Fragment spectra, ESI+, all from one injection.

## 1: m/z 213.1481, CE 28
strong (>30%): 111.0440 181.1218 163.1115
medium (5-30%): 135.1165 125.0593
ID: Composition C12H21O3+; not identified further.
Annotated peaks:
  111.0440 C6H7O2+
  125.0593 C7H9O2+ (C5H12O lost)
  135.1165 C10H15+ (C2H6O3 lost)
  163.1115 C11H15O+ (CH6O2 lost)
  181.1218 C11H17O2+ (CH4O lost)

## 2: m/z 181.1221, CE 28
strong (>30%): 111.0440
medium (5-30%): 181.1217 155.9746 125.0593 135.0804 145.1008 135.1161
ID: Composition C11H17O2+; not identified further.
Annotated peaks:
  111.0440 C6H7O2+ (C5H10 lost)
  125.0593 C7H9O2+ (C4H8 lost)
  135.0804 C9H11O+ (C2H6O lost)
  135.1161 C10H15+ (CH2O2 lost)
  145.1008 C11H13+ (2 H2O lost)
  181.1217 precursor

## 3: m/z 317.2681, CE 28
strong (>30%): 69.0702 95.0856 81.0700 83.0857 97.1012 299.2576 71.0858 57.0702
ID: C18H37O4+; most likely C18H36O4 as [M+H]+. No structure assigned.
Annotated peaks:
  57.0702 C4H9+
  69.0702 C5H9+
  71.0858 C5H11+
  81.0700 C6H9+
  83.0857 C6H11+
  95.0856 C7H11+
  97.1012 C7H13+
  299.2576 C18H35O3+ (H2O lost)

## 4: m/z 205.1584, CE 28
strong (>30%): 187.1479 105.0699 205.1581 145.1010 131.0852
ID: C14H21O+; most likely C14H20O as [M+H]+. No structure assigned.
Annotated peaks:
  105.0699 C8H9+
  131.0852 C10H11+ (C4H10O lost)
  145.1010 C11H13+ (C3H8O lost)
  187.1479 C14H19+ (H2O lost)
  205.1581 precursor
Structure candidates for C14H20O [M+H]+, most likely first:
  2-Benzylidene-1-heptanol, CCCCCC(=Cc1ccccc1)CO 0.28
  1-butyl-1,2,3,4-tetrahydronaphthalen-2-ol, CCCCC1c2ccccc2CCC1O 0.06
  other 0.66

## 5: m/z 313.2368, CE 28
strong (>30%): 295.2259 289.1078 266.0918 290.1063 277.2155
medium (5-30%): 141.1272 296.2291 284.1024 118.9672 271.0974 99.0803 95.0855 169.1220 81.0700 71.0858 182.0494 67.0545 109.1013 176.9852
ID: Composition C18H33O4+; not identified further.
Annotated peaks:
  67.0545 C5H7+
  71.0858 C5H11+
  81.0700 C6H9+
  95.0855 C7H11+
  99.0803 C6H11O+
  109.1013 C8H13+
  141.1272 C9H17O+
  169.1220 C10H17O2+
  277.2155 C18H29O2+ (2 H2O lost)
  295.2259 C18H31O3+ (H2O lost)

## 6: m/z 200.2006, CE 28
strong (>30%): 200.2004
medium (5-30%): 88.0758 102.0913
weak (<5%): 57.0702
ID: C12H26NO+; most likely C12H25NO as [M+H]+. No structure assigned.
Annotated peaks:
  57.0702 C4H9+
  88.0758 C4H10NO+
  102.0913 C5H12NO+ (C7H14 lost)
  200.2004 precursor
Structure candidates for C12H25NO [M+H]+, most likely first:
  Dodecanamide, CCCCCCCCCCCC(N)=O 0.41
  other 0.59

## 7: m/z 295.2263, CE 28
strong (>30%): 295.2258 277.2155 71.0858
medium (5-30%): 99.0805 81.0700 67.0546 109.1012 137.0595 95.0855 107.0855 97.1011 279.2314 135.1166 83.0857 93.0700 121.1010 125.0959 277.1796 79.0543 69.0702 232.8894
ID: Composition C18H31O3+; not identified further. May be an in-source fragment of scan 5.
Annotated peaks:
  67.0546 C5H7+
  69.0702 C5H9+
  71.0858 C5H11+
  79.0543 C6H7+
  81.0700 C6H9+
  83.0857 C6H11+
  93.0700 C7H9+
  95.0855 C7H11+
  97.1011 C7H13+
  99.0805 C6H11O+
  107.0855 C8H11+
  109.1012 C8H13+
  121.1010 C9H13+
  125.0959 C8H13O+
  135.1166 C10H15+
  137.0595 C8H9O2+
  277.2155 C18H29O2+ (H2O lost)
  295.2258 precursor

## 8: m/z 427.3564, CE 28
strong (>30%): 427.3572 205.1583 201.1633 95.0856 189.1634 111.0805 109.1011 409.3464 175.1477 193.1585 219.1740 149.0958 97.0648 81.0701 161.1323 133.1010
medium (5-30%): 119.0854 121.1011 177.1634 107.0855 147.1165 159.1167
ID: Composition C29H47O2+; not identified further.
Annotated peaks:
  81.0701 C6H9+
  95.0856 C7H11+
  97.0648 C6H9O+
  107.0855 C8H11+
  109.1011 C8H13+
  111.0805 C7H11O+
  119.0854 C9H11+
  121.1011 C9H13+
  133.1010 C10H13+
  147.1165 C11H15+
  149.0958 C10H13O+
  159.1167 C12H15+
  161.1323 C12H17+
  175.1477 C13H19+
  177.1634 C13H21+
  189.1634 C14H21+
  193.1585 C13H21O+
  201.1633 C15H21+
  205.1583 C14H21O+
  219.1740 C15H23O+
  409.3464 C29H45O+ (H2O lost)
  427.3572 precursor

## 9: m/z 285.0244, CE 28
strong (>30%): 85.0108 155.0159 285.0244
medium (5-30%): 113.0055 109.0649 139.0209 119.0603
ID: Precursor ion composition C12H13O4S2+; no structure assigned.
Annotated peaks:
  85.0108 C4H5S+
  109.0649 C7H9O+
  113.0055 C5H5OS+
  139.0209 C7H7OS+
  155.0159 C7H7O2S+
  285.0244 precursor

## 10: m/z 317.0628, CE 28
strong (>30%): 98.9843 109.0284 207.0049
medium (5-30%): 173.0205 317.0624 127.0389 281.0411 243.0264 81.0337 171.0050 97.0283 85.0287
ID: Composition C9H18O10P+; not identified further.
Annotated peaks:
  81.0337 C5H5O+
  85.0287 C4H5O2+
  97.0283 C5H5O2+
  98.9843 H4O4P+
  109.0284 C6H5O2+
  127.0389 C6H7O3+
  171.0050 C3H8O6P+
  173.0205 C3H10O6P+
  207.0049 C6H8O6P+
  243.0264 C6H12O8P+ (C3H6O2 lost)
  281.0411 C9H14O8P+ (2 H2O lost)
  317.0624 precursor

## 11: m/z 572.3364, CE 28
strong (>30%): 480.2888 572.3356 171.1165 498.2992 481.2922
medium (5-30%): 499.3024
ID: Unassigned.

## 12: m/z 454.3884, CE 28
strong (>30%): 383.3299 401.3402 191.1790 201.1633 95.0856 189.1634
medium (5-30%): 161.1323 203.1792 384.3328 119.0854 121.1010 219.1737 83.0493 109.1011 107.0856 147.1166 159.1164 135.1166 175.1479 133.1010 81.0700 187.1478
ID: Composition C27H52NO4+; not identified further.
Annotated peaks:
  81.0700 C6H9+
  83.0493 C5H7O+
  95.0856 C7H11+
  107.0856 C8H11+
  109.1011 C8H13+
  119.0854 C9H11+
  121.1010 C9H13+
  133.1010 C10H13+
  135.1166 C10H15+
  147.1166 C11H15+
  159.1164 C12H15+
  161.1323 C12H17+
  175.1479 C13H19+
  187.1478 C14H19+
  189.1634 C14H21+
  191.1790 C14H23+
  201.1633 C15H21+
  203.1792 C15H23+
  219.1737 C15H23O+
  383.3299 C27H43O+ (H9NO3 lost)
  401.3402 C27H45O2+ (2 H2O + NH3 lost)

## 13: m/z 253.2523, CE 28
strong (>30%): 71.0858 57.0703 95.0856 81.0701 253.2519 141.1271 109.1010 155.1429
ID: Composition C17H33O+; not identified further. Class: Fatty Acyls.
Annotated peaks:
  57.0703 C4H9+
  71.0858 C5H11+
  81.0701 C6H9+
  95.0856 C7H11+
  109.1010 C8H13+
  141.1271 C9H17O+
  155.1429 C10H19O+ (C7H14 lost)
  253.2519 precursor

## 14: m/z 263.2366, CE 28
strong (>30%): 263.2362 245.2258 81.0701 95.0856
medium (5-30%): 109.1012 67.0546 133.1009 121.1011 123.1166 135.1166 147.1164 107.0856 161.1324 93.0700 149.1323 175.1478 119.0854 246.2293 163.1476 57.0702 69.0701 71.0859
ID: Composition C18H31O+; not identified further. Class: Fatty Acyls.
Annotated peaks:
  57.0702 C4H9+
  67.0546 C5H7+
  69.0701 C5H9+
  71.0859 C5H11+
  81.0701 C6H9+
  93.0700 C7H9+
  95.0856 C7H11+
  107.0856 C8H11+
  109.1012 C8H13+
  119.0854 C9H11+
  121.1011 C9H13+
  123.1166 C9H15+
  133.1009 C10H13+
  135.1166 C10H15+
  147.1164 C11H15+
  149.1323 C11H17+
  161.1324 C12H17+
  163.1476 C12H19+
  175.1478 C13H19+ (C5H12O lost)
  245.2258 C18H29+ (H2O lost)
  263.2362 precursor

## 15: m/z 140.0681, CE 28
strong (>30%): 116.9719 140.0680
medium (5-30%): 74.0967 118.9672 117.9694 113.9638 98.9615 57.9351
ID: No annotation.

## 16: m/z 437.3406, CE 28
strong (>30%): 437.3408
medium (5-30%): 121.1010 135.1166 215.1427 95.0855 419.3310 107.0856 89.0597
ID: Composition C30H45O2+; not identified further.
Annotated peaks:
  95.0855 C7H11+
  107.0856 C8H11+
  121.1010 C9H13+
  135.1166 C10H15+
  215.1427 C15H19O+
  419.3310 C30H43O+ (H2O lost)
  437.3408 precursor

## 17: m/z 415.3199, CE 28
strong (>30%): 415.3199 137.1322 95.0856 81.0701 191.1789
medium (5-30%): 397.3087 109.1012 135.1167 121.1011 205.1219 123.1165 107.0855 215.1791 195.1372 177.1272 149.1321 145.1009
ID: C27H43O3+; most likely C27H42O3 as [M+H]+. No structure assigned.
Annotated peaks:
  81.0701 C6H9+
  95.0856 C7H11+
  107.0855 C8H11+
  109.1012 C8H13+
  121.1011 C9H13+
  123.1165 C9H15+
  135.1167 C10H15+
  137.1322 C10H17+
  145.1009 C11H13+
  149.1321 C11H17+
  177.1272 C12H17O+
  191.1789 C14H23+
  195.1372 C12H19O2+
  205.1219 C13H17O2+
  215.1791 C16H23+
  397.3087 C27H41O2+ (H2O lost)
  415.3199 precursor

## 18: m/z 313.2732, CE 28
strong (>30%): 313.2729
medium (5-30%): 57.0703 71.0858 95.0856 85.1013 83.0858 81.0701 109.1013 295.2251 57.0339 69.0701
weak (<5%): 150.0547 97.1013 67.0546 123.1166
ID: Composition C19H37O3+; not identified further. Class: Glycerolipids.
Annotated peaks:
  57.0339 C3H5O+
  57.0703 C4H9+
  67.0546 C5H7+
  69.0701 C5H9+
  71.0858 C5H11+
  81.0701 C6H9+
  83.0858 C6H11+
  85.1013 C6H13+
  95.0856 C7H11+
  97.1013 C7H13+
  109.1013 C8H13+
  123.1166 C9H15+
  313.2729 precursor

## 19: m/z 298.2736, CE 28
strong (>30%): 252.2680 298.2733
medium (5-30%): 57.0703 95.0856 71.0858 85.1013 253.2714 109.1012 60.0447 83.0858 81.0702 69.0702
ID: C18H36NO2+; most likely C18H35NO2 as [M+H]+. No structure assigned.
Annotated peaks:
  57.0703 C4H9+
  60.0447 C2H6NO+
  69.0702 C5H9+
  71.0858 C5H11+
  81.0702 C6H9+
  83.0858 C6H11+
  85.1013 C6H13+
  95.0856 C7H11+
  109.1012 C8H13+
  252.2680 C17H34N+ (CH2O2 lost)
  298.2733 precursor
Structure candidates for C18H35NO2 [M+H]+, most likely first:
  2-aminooctadec-9-enoic acid, CCCCCCCCC=CCCCCCCC(N)C(=O)O 0.41
  6-dodecylpiperidine-2-carboxylic acid, CCCCCCCCCCCCC1CCCC(C(=O)O)N1 0.06
  other 0.53

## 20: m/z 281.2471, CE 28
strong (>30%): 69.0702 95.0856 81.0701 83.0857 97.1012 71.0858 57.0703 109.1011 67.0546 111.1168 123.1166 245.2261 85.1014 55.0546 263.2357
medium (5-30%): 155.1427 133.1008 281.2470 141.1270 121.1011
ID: Composition C18H33O2+; not identified further. Class: Fatty Acyls.
Annotated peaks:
  55.0546 C4H7+
  57.0703 C4H9+
  67.0546 C5H7+
  69.0702 C5H9+
  71.0858 C5H11+
  81.0701 C6H9+
  83.0857 C6H11+
  85.1014 C6H13+
  95.0856 C7H11+
  97.1012 C7H13+
  109.1011 C8H13+
  111.1168 C8H15+
  121.1011 C9H13+
  123.1166 C9H15+
  133.1008 C10H13+
  141.1270 C9H17O+
  155.1427 C10H19O+
  245.2261 C18H29+ (2 H2O lost)
  281.2470 precursor

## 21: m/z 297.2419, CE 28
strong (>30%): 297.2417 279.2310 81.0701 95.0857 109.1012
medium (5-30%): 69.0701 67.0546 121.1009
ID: Composition C18H33O3+; not identified further.
Annotated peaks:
  67.0546 C5H7+
  69.0701 C5H9+
  81.0701 C6H9+
  95.0857 C7H11+
  109.1012 C8H13+
  121.1009 C9H13+
  279.2310 C18H31O2+ (H2O lost)
  297.2417 precursor

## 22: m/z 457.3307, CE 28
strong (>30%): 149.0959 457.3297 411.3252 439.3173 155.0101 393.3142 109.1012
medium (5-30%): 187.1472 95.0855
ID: Composition C29H45O4+; not identified further.
Annotated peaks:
  95.0855 C7H11+
  109.1012 C8H13+
  149.0959 C10H13O+
  187.1472 C14H19+
  393.3142 C28H41O+ (CH2O2 + H2O lost)
  411.3252 C28H43O2+ (CH2O2 lost)
  457.3297 precursor
Structure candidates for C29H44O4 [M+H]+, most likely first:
  CC1(C(=O)O)CCC2(C)CCC3C(=CC(=O)C4C3(C)CCC3C(C)(C)C(O)CCC34C)C2C1 0.26
  CC1(C(=O)O)CCC2(C)CCC3(C)C(=CC(=O)C4C3CCC3C(C)(C)C(O)CCC43C)C2C1 0.10
  CC1C(O)CCC2(C)C1CCC1(C)C2C(=O)C=C2C3CC(C)(C(=O)O)CCC3(C)CCC21C 0.06
  CC12CCC(C(=O)O)CC1C1=CC(=O)C3C4(C)CCC(O)C(C)(C)C4CCC3(C)C1(C)CC2 0.05
  CC1(C)CCC2(C(=O)O)CCC3C(=CC(=O)C4C3(C)CCC3C(C)(C)C(O)CCC34C)C2C1 (in silico) 0.04
  other 0.49

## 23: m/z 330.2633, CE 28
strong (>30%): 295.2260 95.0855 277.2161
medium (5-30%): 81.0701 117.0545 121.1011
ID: Composition C18H36NO4+; not identified further.
Annotated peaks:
  81.0701 C6H9+
  95.0855 C7H11+
  117.0545 C5H9O3+
  121.1011 C9H13+
  277.2161 C18H29O2+ (2 H2O + NH3 lost)
  295.2260 C18H31O3+ (H2O + NH3 lost)

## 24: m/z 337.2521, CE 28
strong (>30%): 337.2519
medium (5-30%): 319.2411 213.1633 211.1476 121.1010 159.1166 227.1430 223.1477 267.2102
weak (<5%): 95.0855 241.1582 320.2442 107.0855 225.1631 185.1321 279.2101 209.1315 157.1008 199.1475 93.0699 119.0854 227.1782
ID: Composition C24H33O+; not identified further.
Annotated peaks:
  93.0699 C7H9+
  95.0855 C7H11+
  107.0855 C8H11+
  119.0854 C9H11+
  121.1010 C9H13+
  157.1008 C12H13+
  159.1166 C12H15+
  185.1321 C14H17+
  199.1475 C15H19+
  209.1315 C16H17+
  211.1476 C16H19+
  213.1633 C16H21+
  223.1477 C17H19+
  225.1631 C17H21+
  227.1430 C16H19O+
  241.1582 C17H21O+ (C7H12 lost)
  267.2102 C20H27+ (C4H6O lost)
  279.2101 C21H27+ (C3H6O lost)
  319.2411 C24H31+ (H2O lost)
  337.2519 precursor

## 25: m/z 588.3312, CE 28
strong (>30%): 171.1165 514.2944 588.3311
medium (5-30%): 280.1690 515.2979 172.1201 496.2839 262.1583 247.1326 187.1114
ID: No annotation.
